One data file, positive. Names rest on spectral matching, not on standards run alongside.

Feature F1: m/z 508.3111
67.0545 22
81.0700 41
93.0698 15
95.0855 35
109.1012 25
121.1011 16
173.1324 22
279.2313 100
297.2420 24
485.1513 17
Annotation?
Ion C24H46NO10+, likely [M+NH4]+ of C24H42O10; structure open. Likely class: Fatty Acyls. Estimated probability 0.95. Eluted at 4.8 min.
Peak assignments: 67.0545 C5H7+; 81.0700 C6H9+; 93.0698 C7H9+; 95.0855 C7H11+; 109.1012 C8H13+; 121.1011 C9H13+; 173.1324 C13H17+; 279.2313 C18H31O2+; 297.2420 C18H33O3+
Ranked candidates for C24H42O10 [M+NH4]+: 12-Hydroxy-13-O-glucuronoside-octadec-9Z-enoate, CCCCCC(O)C(CC=CCCCCCCCC(=O)O)OC1OC(C(=O)O)C(O)C(O)C1O: 11%; 12-O-Glucuronoside-13-hydroxyoctadec-9Z-enoate, CCCCCC(OC1OC(C(=O)O)C(O)C(O)C1O)C(O)CC=CCCCCCCCC(=O)O: 11%; 9-Hydroxy-10-O-glucuronoside-12Z-octadecenoate, CCCCCC=CCC(OC1OC(C(=O)O)C(O)C(O)C1O)C(O)CCCCCCCC(=O)O: 6%; 10-Hydroxy-octadec-12Z-enoate-9-glucuronide, CCCCCC=CCC(O)C(CCCCCCCC(=O)O)OC1OC(C(=O)O)C(O)C(O)C1O: 4%; something else: 68%

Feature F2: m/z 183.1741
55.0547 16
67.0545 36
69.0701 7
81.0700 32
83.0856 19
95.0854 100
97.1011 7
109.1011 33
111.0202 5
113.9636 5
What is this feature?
Composition C12H23O+; not identified further. Estimated probability 1.00. Eluted at 4.9 min.
Peak assignments: 55.0547 C4H7+ (C8H16O lost); 67.0545 C5H7+ (C7H16O lost); 69.0701 C5H9+ (C7H14O lost); 81.0700 C6H9+ (C6H14O lost); 83.0856 C6H11+ (C6H12O lost); 95.0854 C7H11+ (C5H12O lost); 97.1011 C7H13+ (C5H10O lost); 109.1011 C8H13+ (C4H10O lost)

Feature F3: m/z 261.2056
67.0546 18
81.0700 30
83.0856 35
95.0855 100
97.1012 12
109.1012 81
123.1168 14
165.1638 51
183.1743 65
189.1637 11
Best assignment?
Ion C14H29O4+, likely [M+H]+ of C14H28O4; structure open. Estimated probability 0.97. Eluted at 4.9 min.
Peak assignments: 67.0546 C5H7+ (C9H22O4 lost); 81.0700 C6H9+ (C8H20O4 lost); 83.0856 C6H11+ (C8H18O4 lost); 95.0855 C7H11+ (C7H18O4 lost); 97.1012 C7H13+ (C7H16O4 lost); 109.1012 C8H13+ (C6H16O4 lost); 123.1168 C9H15+ (C5H14O4 lost); 165.1638 C12H21+ (C2H8O4 lost); 183.1743 C12H23O+ (C2H6O3 lost); 189.1637 C14H21+ (H8O4 lost)
Ranked candidates for C14H28O4 [M+H]+: 3,11-dihydroxy-6,8-dimethyldodecanoic acid, CC(O)CCC(C)CC(C)CCC(O)CC(=O)O: 17%; 3,14-dihydroxymyristic acid, O=C(O)CC(O)CCCCCCCCCCCO: 7%; CCCCCCCCCC(O)CC(O)CC(=O)O (in silico): 6%; Ipurolic acid, CCCC(O)CCCCCCCC(O)CC(=O)O: 4%; 3,5-dihydroxy-6,8,8-trimethylundecanoic acid, CCCC(C)(C)CC(C)C(O)CC(O)CC(=O)O: 3%; something else: 63%

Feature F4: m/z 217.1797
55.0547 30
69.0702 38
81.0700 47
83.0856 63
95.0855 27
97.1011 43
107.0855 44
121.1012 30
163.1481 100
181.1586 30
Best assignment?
Ion C12H25O3+, likely [M+H]+ of C12H24O3; structure open. Likely class: Fatty Acyls. Estimated probability 0.98. Eluted at 5.2 min.
Peak assignments: 55.0547 C4H7+ (C8H18O3 lost); 69.0702 C5H9+ (C7H16O3 lost); 81.0700 C6H9+ (C6H16O3 lost); 83.0856 C6H11+ (C6H14O3 lost); 95.0855 C7H11+ (C5H14O3 lost); 97.1011 C7H13+ (C5H12O3 lost); 107.0855 C8H11+ (C4H14O3 lost); 121.1012 C9H13+ (C3H12O3 lost); 163.1481 C12H19+ (3 H2O lost); 181.1586 C12H21O+ (2 H2O lost)

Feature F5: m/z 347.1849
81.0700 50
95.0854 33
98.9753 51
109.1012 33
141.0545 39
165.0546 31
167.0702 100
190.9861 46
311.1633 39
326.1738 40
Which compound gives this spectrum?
Composition C20H27O5+; not identified further. Estimated probability 0.98. Eluted at 5.2 min.
Peak assignments: 81.0700 C6H9+; 95.0854 C7H11+; 109.1012 C8H13+; 141.0545 C7H9O3+; 165.0546 C9H9O3+ (C11H18O2 lost); 167.0702 C9H11O3+ (C11H16O2 lost); 311.1633 C20H23O3+ (2 H2O lost)

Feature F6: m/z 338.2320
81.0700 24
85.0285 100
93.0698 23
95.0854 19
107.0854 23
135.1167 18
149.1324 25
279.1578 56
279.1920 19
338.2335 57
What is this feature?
Composition C19H32NO4+; not identified further. Likely class: Fatty Acyls. Estimated probability 1.00. Eluted at 5.4 min.
Peak assignments: 81.0700 C6H9+; 85.0285 C4H5O2+; 93.0698 C7H9+; 95.0854 C7H11+; 107.0854 C8H11+; 135.1167 C10H15+; 149.1324 C11H17+ (C8H15NO4 lost); 279.1578 C16H23O4+ (C3H9N lost); 338.2335 C19H32NO4+ precursor

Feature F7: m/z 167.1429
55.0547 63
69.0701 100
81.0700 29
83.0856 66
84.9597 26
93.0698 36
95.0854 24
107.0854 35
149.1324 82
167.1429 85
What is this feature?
Composition C11H19O+; not identified further. Estimated probability 1.00. Eluted at 5.6 min.
Peak assignments: 55.0547 C4H7+ (C7H12O lost); 69.0701 C5H9+ (C6H10O lost); 81.0700 C6H9+ (C5H10O lost); 83.0856 C6H11+ (C5H8O lost); 93.0698 C7H9+ (C4H10O lost); 95.0854 C7H11+ (C4H8O lost); 107.0854 C8H11+ (C3H8O lost); 149.1324 C11H17+ (H2O lost); 167.1429 C11H19O+ precursor

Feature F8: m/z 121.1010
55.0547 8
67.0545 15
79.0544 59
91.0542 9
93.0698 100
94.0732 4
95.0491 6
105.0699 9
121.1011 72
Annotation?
Composition C9H13+; not identified further. Estimated probability 1.00. Eluted at 5.6 min.
Peak assignments: 55.0547 C4H7+ (C5H6 lost); 67.0545 C5H7+ (C4H6 lost); 79.0544 C6H7+ (C3H6 lost); 91.0542 C7H7+ (C2H6 lost); 93.0698 C7H9+ (C2H4 lost); 105.0699 C8H9+ (CH4 lost); 121.1011 C9H13+ precursor

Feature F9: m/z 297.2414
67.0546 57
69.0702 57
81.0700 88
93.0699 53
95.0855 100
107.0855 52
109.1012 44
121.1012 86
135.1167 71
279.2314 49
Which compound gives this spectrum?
Putatively 8-hydroxy-8-(3-octyloxiran-2-yl)octanoic acid (C18H34O4, [M+H-H2O]+): C(CCCCCC)CC1OC1C(O)CCCCCCC(=O)O. Class: Organic acids and derivatives > Hydroxy acids and derivatives. Eluted at 5.8 min.
Peak assignments: 67.0546 C5H7+; 69.0702 C5H9+; 81.0700 C6H9+; 93.0699 C7H9+; 95.0855 C7H11+; 107.0855 C8H11+ (C10H22O3 lost); 109.1012 C8H13+ (C10H20O3 lost); 121.1012 C9H13+ (C9H20O3 lost); 135.1167 C10H15+ (C8H18O3 lost); 279.2314 C18H31O2+ (H2O lost)

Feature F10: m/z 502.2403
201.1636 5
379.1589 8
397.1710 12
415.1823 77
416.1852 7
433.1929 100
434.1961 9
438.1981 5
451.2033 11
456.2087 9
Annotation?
Not annotated. Eluted at 6.0 min.

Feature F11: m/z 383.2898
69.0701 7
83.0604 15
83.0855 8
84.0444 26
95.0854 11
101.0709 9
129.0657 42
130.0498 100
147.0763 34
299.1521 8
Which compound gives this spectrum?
FA 16:1 amide of glutamine, C21H38N2O4, [M+H]+ (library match). Double-bond position and branching are not determined. Class: N-acyl amide. Eluted at 6.1 min.
Peak assignments: 83.0604 C4H7N2+; 83.0855 C6H11+; 84.0444 C4H6NO+; 95.0854 C7H11+; 101.0709 C4H9N2O+; 129.0657 C5H9N2O2+; 130.0498 C5H8NO3+; 147.0763 C5H11N2O3+

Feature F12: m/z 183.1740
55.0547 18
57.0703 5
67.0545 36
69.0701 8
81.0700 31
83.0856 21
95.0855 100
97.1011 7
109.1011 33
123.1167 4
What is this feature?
Composition C12H23O+; not identified further. Estimated probability 1.00. Eluted at 6.2 min.
Peak assignments: 55.0547 C4H7+ (C8H16O lost); 57.0703 C4H9+ (C8H14O lost); 67.0545 C5H7+ (C7H16O lost); 69.0701 C5H9+ (C7H14O lost); 81.0700 C6H9+ (C6H14O lost); 83.0856 C6H11+ (C6H12O lost); 95.0855 C7H11+ (C5H12O lost); 97.1011 C7H13+ (C5H10O lost); 109.1011 C8H13+ (C4H10O lost); 123.1167 C9H15+ (C3H8O lost)

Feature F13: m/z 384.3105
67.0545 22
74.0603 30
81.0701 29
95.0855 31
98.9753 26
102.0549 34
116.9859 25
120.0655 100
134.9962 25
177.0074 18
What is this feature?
Composition C22H42NO4+; not identified further. Likely class: Carboxylic acids and derivatives. Estimated probability 1.00. Eluted at 7.2 min.
Peak assignments: 67.0545 C5H7+; 74.0603 C3H8NO+; 81.0701 C6H9+; 95.0855 C7H11+; 102.0549 C4H8NO2+; 120.0655 C4H10NO3+

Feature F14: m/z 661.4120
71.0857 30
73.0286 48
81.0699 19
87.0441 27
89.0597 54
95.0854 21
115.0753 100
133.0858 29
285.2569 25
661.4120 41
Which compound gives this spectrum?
Ion C32H62NaO12+, likely [M+Na]+ of C32H62O12; structure open. This ion alone may not settle the call. Estimated probability 0.92. Eluted at 7.3 min.
Peak assignments: 71.0857 C5H11+; 73.0286 C3H5O2+; 81.0699 C6H9+; 87.0441 C4H7O2+; 89.0597 C4H9O2+; 95.0854 C7H11+; 115.0753 C6H11O2+; 285.2569 C21H33+; 661.4120 C32H62NaO12+ precursor

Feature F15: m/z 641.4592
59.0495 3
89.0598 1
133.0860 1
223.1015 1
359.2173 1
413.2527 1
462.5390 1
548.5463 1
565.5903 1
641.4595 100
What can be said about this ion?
Ion C34H66NaO9+, likely [M+Na]+ of C34H66O9; structure open. This ion alone may not settle the call. Estimated probability 0.91. Eluted at 9.1 min.
Peak assignments: 59.0495 C3H7O+; 413.2527 C20H38NaO7+; 641.4595 C34H66NaO9+ precursor

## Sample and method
Organism: Homo sapiens
Mass spectrometer: Q Exactive
Study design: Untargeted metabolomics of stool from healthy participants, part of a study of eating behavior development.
Method: C18 RP-UHPLC, Q Exactive, positive mode
Clinical group: healthy
Material: stool
Extract: ethanol-water (9:1)
Data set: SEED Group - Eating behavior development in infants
